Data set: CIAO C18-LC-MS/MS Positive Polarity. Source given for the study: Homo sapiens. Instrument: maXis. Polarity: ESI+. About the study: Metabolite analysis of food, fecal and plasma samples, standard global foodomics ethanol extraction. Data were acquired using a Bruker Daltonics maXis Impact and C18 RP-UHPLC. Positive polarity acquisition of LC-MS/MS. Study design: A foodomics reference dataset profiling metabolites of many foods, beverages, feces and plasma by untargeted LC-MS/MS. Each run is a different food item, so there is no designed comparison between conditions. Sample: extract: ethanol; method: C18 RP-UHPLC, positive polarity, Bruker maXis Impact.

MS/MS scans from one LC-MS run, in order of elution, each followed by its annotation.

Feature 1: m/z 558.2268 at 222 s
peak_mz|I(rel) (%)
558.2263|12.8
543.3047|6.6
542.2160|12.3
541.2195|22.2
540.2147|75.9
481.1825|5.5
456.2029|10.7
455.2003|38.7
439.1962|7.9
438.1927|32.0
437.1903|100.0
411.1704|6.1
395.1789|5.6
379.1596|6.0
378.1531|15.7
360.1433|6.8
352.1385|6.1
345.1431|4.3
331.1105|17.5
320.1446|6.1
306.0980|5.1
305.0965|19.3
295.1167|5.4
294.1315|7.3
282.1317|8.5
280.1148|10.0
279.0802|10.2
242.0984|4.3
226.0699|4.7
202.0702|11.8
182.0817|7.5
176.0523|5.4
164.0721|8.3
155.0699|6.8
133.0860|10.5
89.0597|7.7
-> Ion C26H30F2N7O5+; neutral C26H29F2N7O5, RDBE 15; structure open.
Annotated peaks: 164.0721 C6H11FNO3+; 202.0702 C8H12NO5+; 379.1596 C23H21F2N2O+; 540.2147 C26H28F2N7O4+ (loss of H2O); 558.2263 C26H30F2N7O5+ precursor

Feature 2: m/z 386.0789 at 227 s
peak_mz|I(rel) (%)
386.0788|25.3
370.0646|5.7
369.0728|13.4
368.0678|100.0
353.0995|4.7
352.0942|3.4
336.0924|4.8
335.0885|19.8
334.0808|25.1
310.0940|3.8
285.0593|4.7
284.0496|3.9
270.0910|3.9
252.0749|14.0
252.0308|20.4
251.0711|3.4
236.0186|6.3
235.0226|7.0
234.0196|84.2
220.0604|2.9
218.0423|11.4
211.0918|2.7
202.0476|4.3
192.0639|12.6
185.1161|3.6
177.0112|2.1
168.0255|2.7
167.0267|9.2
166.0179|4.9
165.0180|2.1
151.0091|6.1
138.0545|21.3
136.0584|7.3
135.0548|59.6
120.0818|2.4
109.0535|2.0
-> Likely formula C16H14F3N3O3S ([M+H]+, ion C16H15F3N3O3S+). Estimated probability 0.95.
Ranked candidates for C16H14F3N3O3S [M+H]+: Cc1c(OCC(F)(F)F)ccnc1CS(=O)c1nc2ccc(O)cc2[nH]1, p=12%; OCc1c(OCC(F)(F)F)ccnc1CSc1nc2c(O)cccc2[nH]1 (in silico), p=10%; something else, p=78%
Annotated peaks: 135.0548 C7H7N2O+; 138.0545 C7H8NO2+; 202.0476 C9H7F3NO+; 234.0196 C9H7F3NOS+; 236.0186 C8H8F2NO3S+; 252.0308 C9H9F3NO2S+; 368.0678 C16H13F3N3O2S+ (loss of H2O); 386.0788 C16H15F3N3O3S+ precursor

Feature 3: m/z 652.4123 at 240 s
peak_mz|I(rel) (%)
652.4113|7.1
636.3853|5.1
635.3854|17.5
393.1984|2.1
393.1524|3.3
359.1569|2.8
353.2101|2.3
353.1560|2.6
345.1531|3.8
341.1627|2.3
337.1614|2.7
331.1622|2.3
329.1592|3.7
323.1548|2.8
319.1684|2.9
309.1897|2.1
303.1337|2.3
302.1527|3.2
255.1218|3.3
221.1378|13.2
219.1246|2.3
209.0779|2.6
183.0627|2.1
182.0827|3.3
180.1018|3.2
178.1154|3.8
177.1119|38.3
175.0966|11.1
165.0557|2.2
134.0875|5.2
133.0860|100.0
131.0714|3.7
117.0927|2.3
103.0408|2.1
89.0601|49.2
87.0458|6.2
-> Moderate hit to HO-PEG14-OH, OCCOCCOCCOCCOCCOCCOCCOCCOCCOCCOCCOCCOCCOCCO; C28H58O15 as [M+NH4]+. The formula is firmer than the structure.
Annotated peaks: 89.0601 C4H9O2+; 133.0860 C6H13O3+; 175.0966 C8H15O4+; 177.1119 C8H17O4+; 221.1378 C10H21O5+; 635.3854 C28H59O15+ (loss of NH3); 652.4113 C28H62NO15+ precursor

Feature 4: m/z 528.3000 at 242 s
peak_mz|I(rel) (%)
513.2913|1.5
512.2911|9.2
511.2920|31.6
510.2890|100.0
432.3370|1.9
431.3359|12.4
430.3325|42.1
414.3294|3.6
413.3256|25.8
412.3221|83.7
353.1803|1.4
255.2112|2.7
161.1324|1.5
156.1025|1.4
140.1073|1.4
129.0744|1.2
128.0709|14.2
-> Likely formula C27H45NO7S ([M+H]+, ion C27H46NO7S+). Likely class: Steroids and steroid derivatives. Estimated probability 0.96.
Annotated peaks: 128.0709 C6H10NO2+; 412.3221 C24H46NO2S+; 430.3325 C27H44NO3+ (loss of H2O4S); 510.2890 C27H44NO6S+ (loss of H2O)

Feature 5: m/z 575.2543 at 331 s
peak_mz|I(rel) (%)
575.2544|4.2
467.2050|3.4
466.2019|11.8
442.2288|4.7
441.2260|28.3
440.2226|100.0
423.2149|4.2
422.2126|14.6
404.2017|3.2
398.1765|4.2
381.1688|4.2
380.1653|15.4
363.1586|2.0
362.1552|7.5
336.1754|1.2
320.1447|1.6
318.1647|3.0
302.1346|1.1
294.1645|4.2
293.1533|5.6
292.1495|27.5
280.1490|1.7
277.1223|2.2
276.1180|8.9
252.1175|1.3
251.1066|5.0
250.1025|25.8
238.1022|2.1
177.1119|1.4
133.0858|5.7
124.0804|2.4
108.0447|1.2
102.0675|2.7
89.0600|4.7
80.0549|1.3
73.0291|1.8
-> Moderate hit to para-Hydroxyatorvastatin, CC(C)c1c(C(=O)Nc2ccc(O)cc2)c(-c2ccccc2)c(-c2ccc(F)cc2)n1CCC(O)CC(O)CC(=O)O; C33H35FN2O6 as [M+H]+. The formula is firmer than the structure. The spectrum does not separate it from ortho-Hydroxyatorvastatin (CC(C)c1c(C(=O)Nc2ccccc2O)c(-c2ccccc2)c(-c2ccc(F)cc2)n1CCC(O)CC(O)CC(=O)O).
Annotated peaks: 250.1025 C17H13FN+; 276.1180 C19H15FN+; 280.1490 C19H19FN+; 292.1495 C20H19FN+; 294.1645 C20H21FN+; 362.1552 C23H21FNO2+; 398.1765 C23H25FNO4+; 575.2544 C33H36FN2O6+ precursor

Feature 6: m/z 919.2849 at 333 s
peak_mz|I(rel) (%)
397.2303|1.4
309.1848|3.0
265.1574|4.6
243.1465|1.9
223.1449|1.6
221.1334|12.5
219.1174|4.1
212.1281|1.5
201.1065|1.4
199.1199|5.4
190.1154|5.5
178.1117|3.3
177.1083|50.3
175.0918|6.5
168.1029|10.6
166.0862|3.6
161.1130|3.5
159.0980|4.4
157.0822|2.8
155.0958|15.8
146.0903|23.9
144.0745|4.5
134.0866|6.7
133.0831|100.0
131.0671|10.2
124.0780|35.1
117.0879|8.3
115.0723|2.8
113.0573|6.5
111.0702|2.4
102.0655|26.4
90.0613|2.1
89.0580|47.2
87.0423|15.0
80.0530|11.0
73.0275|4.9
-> Unknown.

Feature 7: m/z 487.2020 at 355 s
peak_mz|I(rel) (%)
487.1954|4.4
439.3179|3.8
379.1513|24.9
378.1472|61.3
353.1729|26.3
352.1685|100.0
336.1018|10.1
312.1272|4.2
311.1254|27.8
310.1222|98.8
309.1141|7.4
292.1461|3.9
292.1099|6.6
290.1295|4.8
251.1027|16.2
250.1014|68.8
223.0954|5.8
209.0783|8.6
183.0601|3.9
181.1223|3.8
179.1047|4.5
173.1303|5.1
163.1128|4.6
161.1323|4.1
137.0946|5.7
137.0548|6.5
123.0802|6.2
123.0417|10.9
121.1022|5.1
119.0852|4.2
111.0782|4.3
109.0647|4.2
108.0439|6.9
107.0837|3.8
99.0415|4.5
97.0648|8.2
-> Likely formula C29H27FN2O4 ([M+H]+, ion C29H28FN2O4+). Estimated probability 0.93.
Ranked candidates for C29H27FN2O4 [M+H]+: CC(C)c1c(C(=O)Nc2ccc(O)cc2)c(-c2ccccc2)c(-c2ccc(F)cc2)n1CCC(=O)O (in silico), p=22%; something else, p=78%
Annotated peaks: 97.0648 C6H9O+; 108.0439 C6H6NO+; 119.0852 C9H11+; 121.1022 C6H14FO+; 137.0548 C3H9N2O4+; 137.0946 C9H13O+; 163.1128 C8H16FO2+; 223.0954 C12H15O4+; 250.1014 C17H13FN+; 292.1099 C22H14N+; 487.1954 C29H28FN2O4+ precursor

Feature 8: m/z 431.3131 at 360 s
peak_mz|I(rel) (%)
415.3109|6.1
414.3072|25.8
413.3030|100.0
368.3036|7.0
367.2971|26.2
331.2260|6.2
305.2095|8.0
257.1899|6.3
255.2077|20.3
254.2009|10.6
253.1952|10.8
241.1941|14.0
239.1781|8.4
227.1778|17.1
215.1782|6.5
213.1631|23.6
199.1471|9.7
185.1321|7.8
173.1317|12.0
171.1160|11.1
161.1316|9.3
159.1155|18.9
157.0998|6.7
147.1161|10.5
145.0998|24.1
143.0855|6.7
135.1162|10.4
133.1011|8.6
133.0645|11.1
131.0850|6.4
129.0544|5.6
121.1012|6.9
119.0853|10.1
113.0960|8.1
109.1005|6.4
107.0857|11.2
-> Ion formula C27H43O4+; adduct and structure open. Estimated probability 1.00.
Annotated peaks: 107.0857 C8H11+; 109.1005 C8H13+; 113.0960 C7H13O+; 119.0853 C9H11+; 121.1012 C9H13+; 129.0544 C6H9O3+; 131.0850 C10H11+; 133.0645 C9H9O+; 133.1011 C10H13+; 135.1162 C10H15+; 143.0855 C11H11+; 145.0998 C11H13+; 147.1161 C11H15+; 157.0998 C12H13+; 159.1155 C12H15+; 161.1316 C12H17+; 171.1160 C13H15+; 173.1317 C13H17+; 185.1321 C14H17+; 199.1471 C15H19+; 213.1631 C16H21+; 215.1782 C16H23+; 227.1778 C17H23+; 239.1781 C18H23+; 241.1941 C18H25+; 253.1952 C19H25+; 254.2009 C19H26+•; 257.1899 C18H25O+; 305.2095 C19H29O3+; 331.2260 C21H31O3+; 367.2971 C26H39O+ (loss of CH2O2 + H2O); 413.3030 C27H41O3+ (loss of H2O)

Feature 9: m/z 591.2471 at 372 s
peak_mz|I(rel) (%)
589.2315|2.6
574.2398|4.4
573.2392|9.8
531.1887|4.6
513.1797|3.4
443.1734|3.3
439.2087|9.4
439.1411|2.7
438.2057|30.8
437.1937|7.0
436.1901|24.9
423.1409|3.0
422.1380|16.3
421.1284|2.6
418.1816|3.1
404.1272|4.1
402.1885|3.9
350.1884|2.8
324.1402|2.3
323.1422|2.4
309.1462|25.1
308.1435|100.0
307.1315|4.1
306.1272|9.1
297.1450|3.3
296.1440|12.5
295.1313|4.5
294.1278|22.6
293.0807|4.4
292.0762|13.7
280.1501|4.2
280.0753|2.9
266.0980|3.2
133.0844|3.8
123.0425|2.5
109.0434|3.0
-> Likely formula C33H35FN2O7 ([M+H]+, ion C33H36FN2O7+). Estimated probability 0.93.
Annotated peaks: 280.1501 C19H19FN+; 404.1272 C24H19FNO4+; 422.1380 C24H21FNO5+; 531.1887 C30H28FN2O6+ (loss of C3H8O); 573.2392 C33H34FN2O6+ (loss of H2O)

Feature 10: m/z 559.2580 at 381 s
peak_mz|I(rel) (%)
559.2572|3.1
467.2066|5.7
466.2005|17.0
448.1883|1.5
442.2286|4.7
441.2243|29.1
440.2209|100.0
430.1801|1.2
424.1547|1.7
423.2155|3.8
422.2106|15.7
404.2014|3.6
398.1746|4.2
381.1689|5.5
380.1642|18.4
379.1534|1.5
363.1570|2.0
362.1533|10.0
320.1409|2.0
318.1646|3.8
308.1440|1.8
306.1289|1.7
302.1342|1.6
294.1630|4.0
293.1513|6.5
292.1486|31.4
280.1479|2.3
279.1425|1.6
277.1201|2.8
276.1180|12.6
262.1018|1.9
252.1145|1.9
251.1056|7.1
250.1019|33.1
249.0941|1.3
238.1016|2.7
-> Likely formula C33H35FN2O5 ([M+H]+, ion C33H36FN2O5+). Estimated probability 1.00.
Annotated peaks: 250.1019 C17H13FN+; 276.1180 C19H15FN+; 292.1486 C20H19FN+; 294.1630 C20H21FN+; 559.2572 C33H36FN2O5+ precursor

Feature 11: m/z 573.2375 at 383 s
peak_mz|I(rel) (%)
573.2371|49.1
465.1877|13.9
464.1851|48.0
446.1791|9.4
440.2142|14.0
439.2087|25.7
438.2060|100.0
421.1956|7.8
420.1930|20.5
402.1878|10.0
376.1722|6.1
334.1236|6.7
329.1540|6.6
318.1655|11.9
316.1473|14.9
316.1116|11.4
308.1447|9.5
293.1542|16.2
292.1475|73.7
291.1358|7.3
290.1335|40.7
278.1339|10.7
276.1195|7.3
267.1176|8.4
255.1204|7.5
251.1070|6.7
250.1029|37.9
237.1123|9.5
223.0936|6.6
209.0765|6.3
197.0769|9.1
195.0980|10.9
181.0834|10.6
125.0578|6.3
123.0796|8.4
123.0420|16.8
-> Likely formula C33H33FN2O6 ([M+H]+, ion C33H34FN2O6+). Estimated probability 0.93.
Annotated peaks: 195.0980 C6H15N2O5+; 197.0769 C5H13N2O6+; 250.1029 C17H13FN+; 255.1204 C13H19O5+; 278.1339 C19H17FN+; 290.1335 C20H17FN+; 292.1475 C20H19FN+; 308.1447 C20H19FNO+; 316.1473 C22H19FN+; 318.1655 C22H21FN+; 376.1722 C20H26NO6+; 402.1878 C22H28NO6+; 440.2142 C30H29FO2+•; 573.2371 C33H34FN2O6+ precursor

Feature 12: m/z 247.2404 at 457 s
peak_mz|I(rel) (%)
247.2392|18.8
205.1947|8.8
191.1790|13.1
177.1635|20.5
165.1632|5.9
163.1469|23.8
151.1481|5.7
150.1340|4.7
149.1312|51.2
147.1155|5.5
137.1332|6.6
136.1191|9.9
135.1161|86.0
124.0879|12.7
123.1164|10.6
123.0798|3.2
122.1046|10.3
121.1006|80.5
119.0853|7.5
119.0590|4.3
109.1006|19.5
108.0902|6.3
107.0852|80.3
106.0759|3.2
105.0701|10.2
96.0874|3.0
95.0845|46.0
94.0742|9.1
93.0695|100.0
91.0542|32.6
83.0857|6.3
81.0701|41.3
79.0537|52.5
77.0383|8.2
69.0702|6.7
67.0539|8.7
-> Ion formula C18H31+; adduct and structure open. Estimated probability 1.00.
Annotated peaks: 67.0539 C5H7+; 69.0702 C5H9+; 77.0383 C6H5+; 79.0537 C6H7+; 81.0701 C6H9+; 83.0857 C6H11+; 91.0542 C7H7+; 93.0695 C7H9+; 95.0845 C7H11+; 105.0701 C8H9+; 107.0852 C8H11+; 109.1006 C8H13+; 119.0853 C9H11+; 121.1006 C9H13+; 123.1164 C9H15+; 135.1161 C10H15+; 147.1155 C11H15+; 149.1312 C11H17+ (loss of C7H14); 151.1481 C11H19+ (loss of C7H12); 163.1469 C12H19+ (loss of C6H12); 165.1632 C12H21+ (loss of C6H10); 177.1635 C13H21+ (loss of C5H10); 191.1790 C14H23+ (loss of C4H8); 205.1947 C15H25+ (loss of C3H6); 247.2392 C18H31+ precursor

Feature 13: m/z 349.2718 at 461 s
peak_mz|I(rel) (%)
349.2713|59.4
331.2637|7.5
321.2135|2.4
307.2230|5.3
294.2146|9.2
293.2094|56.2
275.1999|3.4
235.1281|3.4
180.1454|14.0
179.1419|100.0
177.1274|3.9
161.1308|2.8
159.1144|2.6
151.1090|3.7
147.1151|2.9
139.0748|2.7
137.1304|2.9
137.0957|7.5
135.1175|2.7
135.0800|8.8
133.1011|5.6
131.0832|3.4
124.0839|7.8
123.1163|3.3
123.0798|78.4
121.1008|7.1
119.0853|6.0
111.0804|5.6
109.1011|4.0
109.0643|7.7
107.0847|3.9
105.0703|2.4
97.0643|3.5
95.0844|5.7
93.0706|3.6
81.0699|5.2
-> Ion formula C22H37O3+; adduct and structure open. Estimated probability 1.00.
Annotated peaks: 81.0699 C6H9+; 95.0844 C7H11+; 109.0643 C7H9O+; 111.0804 C7H11O+; 119.0853 C9H11+; 121.1008 C9H13+; 133.1011 C10H13+; 135.0800 C9H11O+; 137.0957 C9H13O+; 179.1419 C12H19O+; 293.2094 C18H29O3+ (loss of C4H8); 331.2637 C22H35O2+ (loss of H2O); 349.2713 C22H37O3+ precursor

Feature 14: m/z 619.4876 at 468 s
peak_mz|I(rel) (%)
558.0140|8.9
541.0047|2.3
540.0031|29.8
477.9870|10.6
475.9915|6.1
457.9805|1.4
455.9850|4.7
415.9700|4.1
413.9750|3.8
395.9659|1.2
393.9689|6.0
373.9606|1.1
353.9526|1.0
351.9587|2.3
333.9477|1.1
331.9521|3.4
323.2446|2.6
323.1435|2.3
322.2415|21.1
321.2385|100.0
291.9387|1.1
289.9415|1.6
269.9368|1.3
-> Ion formula C36H68NaO6+; adduct and structure open. Estimated probability 0.90.
Annotated peaks: 321.2385 C18H34NaO3+

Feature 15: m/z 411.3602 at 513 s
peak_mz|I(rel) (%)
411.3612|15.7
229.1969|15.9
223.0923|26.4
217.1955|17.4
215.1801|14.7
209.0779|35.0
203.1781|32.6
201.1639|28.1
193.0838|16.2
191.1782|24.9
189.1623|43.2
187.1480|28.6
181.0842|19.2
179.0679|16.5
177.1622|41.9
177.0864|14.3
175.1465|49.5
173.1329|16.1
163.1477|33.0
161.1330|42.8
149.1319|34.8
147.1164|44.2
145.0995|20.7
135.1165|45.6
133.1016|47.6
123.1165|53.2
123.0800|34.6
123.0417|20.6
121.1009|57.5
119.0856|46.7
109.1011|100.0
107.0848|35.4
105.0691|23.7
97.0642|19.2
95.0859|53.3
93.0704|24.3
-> Ion formula C29H47O+; adduct and structure open. Estimated probability 1.00.
Annotated peaks: 93.0704 C7H9+; 95.0859 C7H11+; 97.0642 C6H9O+; 105.0691 C8H9+; 107.0848 C8H11+; 109.1011 C8H13+; 119.0856 C9H11+; 121.1009 C9H13+; 123.1165 C9H15+; 133.1016 C10H13+; 135.1165 C10H15+; 147.1164 C11H15+; 149.1319 C11H17+; 163.1477 C12H19+; 173.1329 C13H17+; 175.1465 C13H19+; 177.1622 C13H21+; 187.1480 C14H19+; 189.1623 C14H21+; 191.1782 C14H23+; 201.1639 C15H21+; 203.1781 C15H23+; 217.1955 C16H25+; 411.3612 C29H47O+ precursor

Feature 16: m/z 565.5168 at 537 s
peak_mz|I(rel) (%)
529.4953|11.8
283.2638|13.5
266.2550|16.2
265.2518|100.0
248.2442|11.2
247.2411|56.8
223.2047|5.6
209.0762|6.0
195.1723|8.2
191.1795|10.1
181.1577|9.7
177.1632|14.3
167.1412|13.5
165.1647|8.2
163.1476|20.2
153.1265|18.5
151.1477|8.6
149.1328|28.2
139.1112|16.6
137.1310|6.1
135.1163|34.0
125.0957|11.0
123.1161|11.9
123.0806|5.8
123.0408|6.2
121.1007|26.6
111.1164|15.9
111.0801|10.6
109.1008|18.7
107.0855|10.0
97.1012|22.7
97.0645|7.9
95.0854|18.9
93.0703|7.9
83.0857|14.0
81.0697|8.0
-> Ion formula C36H69O4+; adduct and structure open. Estimated probability 1.00.
Annotated peaks: 81.0697 C6H9+; 83.0857 C6H11+; 93.0703 C7H9+; 95.0854 C7H11+; 97.0645 C6H9O+; 97.1012 C7H13+; 107.0855 C8H11+; 109.1008 C8H13+; 111.0801 C7H11O+; 111.1164 C8H15+; 121.1007 C9H13+; 123.1161 C9H15+; 125.0957 C8H13O+; 135.1163 C10H15+; 137.1310 C10H17+; 139.1112 C9H15O+; 149.1328 C11H17+; 151.1477 C11H19+; 153.1265 C10H17O+; 163.1476 C12H19+; 177.1632 C13H21+; 181.1577 C12H21O+; 191.1795 C14H23+; 223.2047 C15H27O+; 247.2411 C18H31+; 265.2518 C18H33O+; 283.2638 C18H35O2+; 529.4953 C36H65O2+ (loss of 2 H2O)

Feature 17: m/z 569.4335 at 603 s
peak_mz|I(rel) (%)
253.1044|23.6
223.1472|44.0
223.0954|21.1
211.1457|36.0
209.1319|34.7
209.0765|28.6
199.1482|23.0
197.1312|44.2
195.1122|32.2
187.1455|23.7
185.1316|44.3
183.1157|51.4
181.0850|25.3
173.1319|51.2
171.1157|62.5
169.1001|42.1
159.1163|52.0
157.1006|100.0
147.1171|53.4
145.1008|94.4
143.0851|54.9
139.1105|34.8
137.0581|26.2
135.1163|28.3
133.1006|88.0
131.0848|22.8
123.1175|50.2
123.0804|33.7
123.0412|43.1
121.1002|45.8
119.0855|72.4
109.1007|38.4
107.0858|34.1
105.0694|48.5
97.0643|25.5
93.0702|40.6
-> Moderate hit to Zeaxanthin, CC(C=CC=C(C)C=CC1=C(C)CC(O)CC1(C)C)=CC=CC=C(C)C=CC=C(C)C=CC1=C(C)CC(O)CC1(C)C; C40H56O2 as [M+H]+. The formula is firmer than the structure.
Annotated peaks: 93.0702 C7H9+; 105.0694 C8H9+; 107.0858 C8H11+; 109.1007 C8H13+; 119.0855 C9H11+; 121.1002 C9H13+; 131.0848 C10H11+; 133.1006 C10H13+; 135.1163 C10H15+; 143.0851 C11H11+; 145.1008 C11H13+; 147.1171 C11H15+; 157.1006 C12H13+; 159.1163 C12H15+; 169.1001 C13H13+; 171.1157 C13H15+; 173.1319 C13H17+; 183.1157 C14H15+; 185.1316 C14H17+; 197.1312 C15H17+; 199.1482 C15H19+; 209.1319 C16H17+; 223.1472 C17H19+

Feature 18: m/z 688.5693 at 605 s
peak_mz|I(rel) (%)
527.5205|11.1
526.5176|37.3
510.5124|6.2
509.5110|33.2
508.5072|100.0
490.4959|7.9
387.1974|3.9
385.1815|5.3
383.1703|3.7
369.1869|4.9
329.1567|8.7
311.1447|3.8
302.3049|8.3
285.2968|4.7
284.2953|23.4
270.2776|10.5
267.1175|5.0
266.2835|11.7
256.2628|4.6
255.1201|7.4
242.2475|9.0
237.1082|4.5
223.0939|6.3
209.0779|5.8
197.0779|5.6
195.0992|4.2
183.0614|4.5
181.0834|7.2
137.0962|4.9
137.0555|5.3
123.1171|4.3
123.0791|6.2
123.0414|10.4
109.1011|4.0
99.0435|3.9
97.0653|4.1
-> Likely formula C39H77NO8 ([M+H]+, ion C39H78NO8+). Estimated probability 0.98.
Annotated peaks: 97.0653 C6H9O+; 109.1011 C8H13+; 123.1171 C9H15+; 137.0962 C9H13O+; 242.2475 C15H32NO+; 256.2628 C16H34NO+; 266.2835 C18H36N+; 270.2776 C17H36NO+; 284.2953 C18H38NO+; 302.3049 C18H40NO2+; 329.1567 C16H25O7+; 490.4959 C33H64NO+; 508.5072 C33H66NO2+; 526.5176 C33H68NO3+
